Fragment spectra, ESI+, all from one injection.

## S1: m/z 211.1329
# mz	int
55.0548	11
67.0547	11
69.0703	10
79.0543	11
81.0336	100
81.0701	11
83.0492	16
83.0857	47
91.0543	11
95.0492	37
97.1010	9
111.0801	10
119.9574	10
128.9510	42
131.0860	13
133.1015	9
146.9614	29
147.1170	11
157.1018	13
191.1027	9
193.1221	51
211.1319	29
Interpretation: Ion formula C12H19O3+; adduct and structure open. RT 332 s.

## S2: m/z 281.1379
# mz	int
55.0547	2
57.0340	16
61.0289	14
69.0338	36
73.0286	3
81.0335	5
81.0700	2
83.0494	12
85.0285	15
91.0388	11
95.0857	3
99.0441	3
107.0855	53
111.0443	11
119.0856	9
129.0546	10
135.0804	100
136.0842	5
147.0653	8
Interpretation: Ion formula C15H21O5+; adduct and structure open. RT 334 s.
Possible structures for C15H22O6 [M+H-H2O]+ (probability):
- Cc1ccc(C2OC(CO)C(O)C(C(O)CO)O2)cc1C (27%)
- Cc1ccc(C2OCC(O)C(C(O)C(O)CO)O2)cc1C (9%)
- Cc1ccc(C2OCC(O)C(C(O)C(O)CO)O2)c(C)c1 (7%)
- other (57%)

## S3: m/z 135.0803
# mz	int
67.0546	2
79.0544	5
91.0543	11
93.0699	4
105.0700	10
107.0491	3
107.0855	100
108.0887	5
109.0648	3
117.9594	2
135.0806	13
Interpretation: Ion formula C9H11O+; adduct and structure open. RT 334 s.

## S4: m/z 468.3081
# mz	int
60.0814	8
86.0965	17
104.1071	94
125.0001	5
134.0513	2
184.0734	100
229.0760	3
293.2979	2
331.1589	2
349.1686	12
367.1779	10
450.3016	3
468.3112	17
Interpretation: Fragments are those of a lysophosphatidylcholine. Mass fits LPC 14:0, C22H46NO7P, as [M+H]+. RT 338 s.

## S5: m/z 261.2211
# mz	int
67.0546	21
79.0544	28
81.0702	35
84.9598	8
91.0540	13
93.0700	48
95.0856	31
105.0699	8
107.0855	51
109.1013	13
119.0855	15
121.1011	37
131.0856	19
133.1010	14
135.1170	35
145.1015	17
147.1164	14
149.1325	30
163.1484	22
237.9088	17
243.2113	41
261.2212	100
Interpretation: Ion formula C18H29O+; adduct and structure open. RT 339 s.

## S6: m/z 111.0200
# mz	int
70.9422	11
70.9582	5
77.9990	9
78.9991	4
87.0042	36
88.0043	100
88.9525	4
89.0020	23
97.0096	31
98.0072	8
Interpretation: No confident match or formula. RT 341 s.

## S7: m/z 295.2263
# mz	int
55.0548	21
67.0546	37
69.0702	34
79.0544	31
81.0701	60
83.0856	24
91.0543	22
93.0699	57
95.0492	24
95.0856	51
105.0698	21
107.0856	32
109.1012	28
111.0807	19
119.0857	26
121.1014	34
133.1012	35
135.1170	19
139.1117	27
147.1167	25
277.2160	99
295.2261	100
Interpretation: Ion formula C18H31O3+; adduct and structure open. RT 343 s.

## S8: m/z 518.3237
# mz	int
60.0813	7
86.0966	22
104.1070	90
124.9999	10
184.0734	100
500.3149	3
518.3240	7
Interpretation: Lipid: LPC 18:3 (C26H48NO7P, [M+H]+). RT 343 s.

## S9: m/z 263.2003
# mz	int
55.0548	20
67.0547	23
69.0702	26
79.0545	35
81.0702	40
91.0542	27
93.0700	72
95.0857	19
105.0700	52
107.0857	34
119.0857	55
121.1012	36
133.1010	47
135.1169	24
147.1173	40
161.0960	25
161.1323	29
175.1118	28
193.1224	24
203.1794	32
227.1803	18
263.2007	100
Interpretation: Ion formula C17H27O2+; adduct and structure open. RT 347 s.

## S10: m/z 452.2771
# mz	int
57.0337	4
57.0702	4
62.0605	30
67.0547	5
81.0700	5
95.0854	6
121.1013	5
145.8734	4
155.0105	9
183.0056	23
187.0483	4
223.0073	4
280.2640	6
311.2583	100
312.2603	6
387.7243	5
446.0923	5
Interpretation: Fragments are those of a lysophosphatidylethanolamine. Mass fits LPE 16:1, C21H42NO7P, as [M+H]+. RT 347 s.

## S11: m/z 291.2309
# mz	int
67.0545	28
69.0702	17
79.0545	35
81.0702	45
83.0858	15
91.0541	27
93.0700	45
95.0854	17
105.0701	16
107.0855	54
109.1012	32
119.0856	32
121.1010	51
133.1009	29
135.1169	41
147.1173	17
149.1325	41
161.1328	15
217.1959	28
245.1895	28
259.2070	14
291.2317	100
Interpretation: Ion formula C19H31O2+; adduct and structure open. RT 348 s.

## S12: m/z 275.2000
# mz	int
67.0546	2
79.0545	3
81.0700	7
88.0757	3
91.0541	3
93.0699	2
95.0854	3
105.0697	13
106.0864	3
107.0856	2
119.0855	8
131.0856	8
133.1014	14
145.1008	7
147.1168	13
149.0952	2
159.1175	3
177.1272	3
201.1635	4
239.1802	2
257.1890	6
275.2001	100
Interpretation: Ion formula C18H27O2+; adduct and structure open. RT 351 s.

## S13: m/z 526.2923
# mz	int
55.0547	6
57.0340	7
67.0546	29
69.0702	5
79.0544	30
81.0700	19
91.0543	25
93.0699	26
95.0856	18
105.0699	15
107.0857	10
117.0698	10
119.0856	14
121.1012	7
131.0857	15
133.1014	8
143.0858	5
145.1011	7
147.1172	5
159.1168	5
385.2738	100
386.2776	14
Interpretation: lysophosphatidylethanolamine; LPE 22:6; C27H44NO7P; [M+H]+. The chain is known only by its carbons and double bonds. RT 356 s.

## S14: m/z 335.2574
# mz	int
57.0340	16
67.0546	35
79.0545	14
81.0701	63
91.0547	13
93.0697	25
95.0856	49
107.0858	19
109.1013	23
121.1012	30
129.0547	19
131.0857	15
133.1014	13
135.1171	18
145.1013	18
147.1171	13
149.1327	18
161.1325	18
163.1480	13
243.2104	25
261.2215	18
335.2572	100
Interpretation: Ion formula C21H35O3+; adduct and structure open. RT 356 s.

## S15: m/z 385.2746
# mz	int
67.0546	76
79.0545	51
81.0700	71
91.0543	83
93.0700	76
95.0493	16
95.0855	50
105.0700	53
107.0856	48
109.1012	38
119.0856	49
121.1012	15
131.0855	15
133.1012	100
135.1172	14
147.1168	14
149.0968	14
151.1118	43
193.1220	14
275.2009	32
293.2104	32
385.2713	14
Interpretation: Best ion formula, uncertain: C25H37O3+. Possibly an in-source product of S13. RT 356 s.

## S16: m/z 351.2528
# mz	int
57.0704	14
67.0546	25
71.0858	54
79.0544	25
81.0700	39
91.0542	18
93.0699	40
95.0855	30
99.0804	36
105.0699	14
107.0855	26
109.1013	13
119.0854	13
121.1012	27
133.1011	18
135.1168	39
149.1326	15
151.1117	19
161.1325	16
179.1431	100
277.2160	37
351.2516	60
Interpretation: Ion formula C21H35O4+; adduct and structure open. RT 359 s.

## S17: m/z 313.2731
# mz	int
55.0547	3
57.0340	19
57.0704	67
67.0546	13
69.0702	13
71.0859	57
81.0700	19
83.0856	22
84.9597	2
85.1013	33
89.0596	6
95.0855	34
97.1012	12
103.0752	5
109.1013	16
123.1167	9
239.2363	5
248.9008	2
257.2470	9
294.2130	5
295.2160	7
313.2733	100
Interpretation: Ion formula C19H37O3+; adduct and structure open. RT 364 s.

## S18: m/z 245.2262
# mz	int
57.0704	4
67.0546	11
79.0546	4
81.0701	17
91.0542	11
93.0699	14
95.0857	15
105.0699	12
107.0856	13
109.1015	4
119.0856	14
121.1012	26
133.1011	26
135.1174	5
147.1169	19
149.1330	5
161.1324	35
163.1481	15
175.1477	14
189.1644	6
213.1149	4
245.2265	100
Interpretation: Ion formula C18H29+; adduct and structure open. RT 364 s.

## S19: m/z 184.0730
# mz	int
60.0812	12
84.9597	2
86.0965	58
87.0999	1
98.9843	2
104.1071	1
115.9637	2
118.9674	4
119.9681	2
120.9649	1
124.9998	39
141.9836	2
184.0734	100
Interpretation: Ion formula C5H15NO4P+; adduct and structure open. Possibly formed in the source. RT 366 s.

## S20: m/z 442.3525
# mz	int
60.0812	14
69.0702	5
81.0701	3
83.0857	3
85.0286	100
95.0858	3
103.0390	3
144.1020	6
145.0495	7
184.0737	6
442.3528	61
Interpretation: Fragments are those of a acylcarnitine. Mass fits CAR 18:1;O, C25H47NO5, as [M+H]+. Only the carbons, unsaturation and extra oxygens of the chain are known. RT 369 s.

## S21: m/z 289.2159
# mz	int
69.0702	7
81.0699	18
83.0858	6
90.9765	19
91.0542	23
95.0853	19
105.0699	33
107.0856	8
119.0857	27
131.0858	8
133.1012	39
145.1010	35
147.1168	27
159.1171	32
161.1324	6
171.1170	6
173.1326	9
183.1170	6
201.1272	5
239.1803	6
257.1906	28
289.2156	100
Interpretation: Ion formula C19H29O2+; adduct and structure open. RT 371 s.

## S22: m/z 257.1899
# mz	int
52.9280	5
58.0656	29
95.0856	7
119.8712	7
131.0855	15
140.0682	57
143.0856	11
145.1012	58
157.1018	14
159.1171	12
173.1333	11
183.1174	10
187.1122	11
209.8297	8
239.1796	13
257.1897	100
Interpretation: Ion formula C18H25O+; adduct and structure open. RT 371 s.

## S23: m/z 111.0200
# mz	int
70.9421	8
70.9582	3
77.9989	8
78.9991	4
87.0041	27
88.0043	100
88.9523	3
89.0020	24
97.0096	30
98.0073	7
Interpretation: No confident match or formula. RT 372 s.

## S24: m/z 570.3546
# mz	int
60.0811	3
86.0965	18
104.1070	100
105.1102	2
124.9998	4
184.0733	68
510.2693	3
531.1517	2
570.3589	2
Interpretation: LPC 22:5, C30H52NO7P, [M+H]+; lysophosphatidylcholine by its class-specific fragments. RT 372 s.

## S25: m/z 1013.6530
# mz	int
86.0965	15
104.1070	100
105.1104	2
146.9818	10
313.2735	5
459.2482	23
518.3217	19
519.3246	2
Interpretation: Ion formula C48H100N2NaO14P2+; adduct and structure open. RT 373 s.

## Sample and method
Species: Mus musculus
Acquired on: Q Exactive
Preparation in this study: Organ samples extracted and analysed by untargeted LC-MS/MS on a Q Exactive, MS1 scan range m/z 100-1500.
Sample metadata: sex: female
Title: ABX 3D Mouse Plates 22-28
Tags: 3DMouse
